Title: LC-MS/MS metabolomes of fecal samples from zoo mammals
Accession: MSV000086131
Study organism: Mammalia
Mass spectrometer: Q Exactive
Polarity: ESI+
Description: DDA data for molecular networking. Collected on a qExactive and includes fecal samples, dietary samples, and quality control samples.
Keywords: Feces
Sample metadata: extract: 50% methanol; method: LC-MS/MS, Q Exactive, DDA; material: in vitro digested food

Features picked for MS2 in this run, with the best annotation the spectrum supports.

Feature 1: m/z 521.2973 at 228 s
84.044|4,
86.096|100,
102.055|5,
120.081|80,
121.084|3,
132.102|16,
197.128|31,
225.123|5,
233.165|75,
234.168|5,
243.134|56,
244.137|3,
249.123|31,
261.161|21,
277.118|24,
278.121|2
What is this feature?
Composition C26H41N4O7+; not identified further. Confidence 0.99.
Peak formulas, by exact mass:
- 86.096 = C5H12N+
- 102.055 = C4H8NO2+
- 120.081 = C8H10N+
- 132.102 = C6H14NO2+
- 197.128 = C10H17N2O2+
- 225.123 = C11H17N2O3+
- 233.165 = C14H21N2O+
- 243.134 = C11H19N2O4+
- 249.123 = C13H17N2O3+
- 277.118 = C14H17N2O4+

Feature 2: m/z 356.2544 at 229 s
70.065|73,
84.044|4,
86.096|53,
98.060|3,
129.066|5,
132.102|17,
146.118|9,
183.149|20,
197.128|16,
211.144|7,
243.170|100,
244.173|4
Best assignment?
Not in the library, but it fragments like diprotin A (CCC(C)C(N)C(=O)N1CCCC1C(=O)NC(C(=O)O)C(C)CC) offset by +14.0157 = +CH2. (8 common, 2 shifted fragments) Formula C18H33N3O4, [M+H]+. Suggests one more CH2 (methylated form or homolog).
Peak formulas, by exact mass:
- 70.065 = C4H8N+
- 84.044 = C4H6NO+
- 86.096 = C5H12N+
- 98.060 = C5H8NO+
- 132.102 = C6H14NO2+
- 146.118 = C7H16NO2+
- 183.149 = C10H19N2O+
- 211.144 = C11H19N2O2+
- 243.170 = C12H23N2O3+

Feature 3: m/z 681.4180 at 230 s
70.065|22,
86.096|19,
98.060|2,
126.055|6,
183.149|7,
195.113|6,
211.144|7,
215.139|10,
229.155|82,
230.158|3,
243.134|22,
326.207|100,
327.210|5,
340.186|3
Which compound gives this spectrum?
Composition C33H57N6O9+; not identified further. Likely class: Polypeptides. Confidence 0.98.
Peak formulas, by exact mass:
- 70.065 = C4H8N+
- 86.096 = C5H12N+
- 126.055 = C6H8NO2+
- 183.149 = C10H19N2O+
- 195.113 = C10H15N2O2+
- 211.144 = C11H19N2O2+
- 215.139 = C10H19N2O3+
- 229.155 = C11H21N2O3+
- 243.134 = C11H19N2O4+
- 326.207 = C16H28N3O4+

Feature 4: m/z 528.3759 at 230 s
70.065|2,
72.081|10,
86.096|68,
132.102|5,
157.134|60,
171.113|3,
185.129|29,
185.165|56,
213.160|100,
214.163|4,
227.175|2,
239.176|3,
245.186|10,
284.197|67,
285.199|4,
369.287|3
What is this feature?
Composition C26H50N5O6+; not identified further. Likely class: Carboxylic acids and derivatives. Confidence 1.00.
Peak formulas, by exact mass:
- 72.081 = C4H10N+
- 86.096 = C5H12N+
- 132.102 = C6H14NO2+
- 157.134 = C8H17N2O+
- 185.129 = C9H17N2O2+
- 185.165 = C10H21N2O+
- 213.160 = C11H21N2O2+
- 245.186 = C12H25N2O3+
- 284.197 = C14H26N3O3+

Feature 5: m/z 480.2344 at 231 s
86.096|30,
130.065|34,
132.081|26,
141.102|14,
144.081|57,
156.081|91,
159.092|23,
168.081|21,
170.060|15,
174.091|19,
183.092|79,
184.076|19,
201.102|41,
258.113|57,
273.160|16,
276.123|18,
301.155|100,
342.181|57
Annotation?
Ion C23H34N3O8+, likely [M+H]+ of C23H33N3O8; structure open. Confidence 0.96.
Peak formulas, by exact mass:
- 86.096 = C5H12N+
- 130.065 = C9H8N+
- 132.081 = C9H10N+
- 141.102 = C7H13N2O+
- 144.081 = C10H10N+
- 156.081 = C11H10N+
- 159.092 = C10H11N2+
- 168.081 = C12H10N+
- 170.060 = C11H8NO+
- 174.091 = C11H12NO+
- 183.092 = C12H11N2+
- 184.076 = C12H10NO+
- 201.102 = C12H13N2O+
- 258.113 = C15H16NO3+
- 273.160 = C16H21N2O2+
- 276.123 = C15H18NO4+
- 301.155 = C17H21N2O3+
- 342.181 = C19H24N3O3+

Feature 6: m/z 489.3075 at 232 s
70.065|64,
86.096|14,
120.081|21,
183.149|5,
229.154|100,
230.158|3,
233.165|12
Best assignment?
Composition C26H41N4O5+; not identified further. Confidence 0.91.
Peak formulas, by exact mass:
- 70.065 = C4H8N+
- 86.096 = C5H12N+
- 120.081 = C8H10N+
- 183.149 = C10H19N2O+
- 229.154 = C11H21N2O3+
- 233.165 = C14H21N2O+

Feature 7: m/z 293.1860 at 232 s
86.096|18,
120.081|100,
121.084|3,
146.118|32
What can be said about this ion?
Ion C16H25N2O3+, likely [M+H]+ of C16H24N2O3; structure open. Confidence 1.00.
Ranked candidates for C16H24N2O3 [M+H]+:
- COC(=O)C(CC(C)C)NC(=O)C(N)Cc1ccccc1: 46%
- COC(=O)C(Cc1ccccc1)NC(=O)C(N)CC(C)C: 7%
- CCC(C)C(NC(=O)C(N)Cc1ccccc1)C(=O)OC (in silico): 3%
- not listed: 44%
Peak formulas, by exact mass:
- 86.096 = C5H12N+
- 120.081 = C8H10N+
- 146.118 = C7H16NO2+

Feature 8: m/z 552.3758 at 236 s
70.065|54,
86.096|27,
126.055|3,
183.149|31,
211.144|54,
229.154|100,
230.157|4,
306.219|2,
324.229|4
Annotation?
Ion C28H50N5O6+, likely [M+H]+ of C28H49N5O6; structure open. Likely class: Carboxylic acids and derivatives. Confidence 0.97.
Ranked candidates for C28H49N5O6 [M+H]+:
- CC(C)CC(N)C(=O)N1CCCC1C(=O)NC(CC(C)C)C(=O)N1CCCC1C(=O)NC(CC(C)C)C(=O)O: 33%
- CCC(C)C(N)C(=O)N1CCCC1C(=O)NC(C(=O)N1CCCC1C(=O)NC(C(=O)O)C(C)CC)C(C)CC (in silico): 10%
- not listed: 57%
Peak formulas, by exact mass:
- 70.065 = C4H8N+
- 86.096 = C5H12N+
- 183.149 = C10H19N2O+
- 211.144 = C11H19N2O2+
- 229.154 = C11H21N2O3+
- 324.229 = C17H30N3O3+
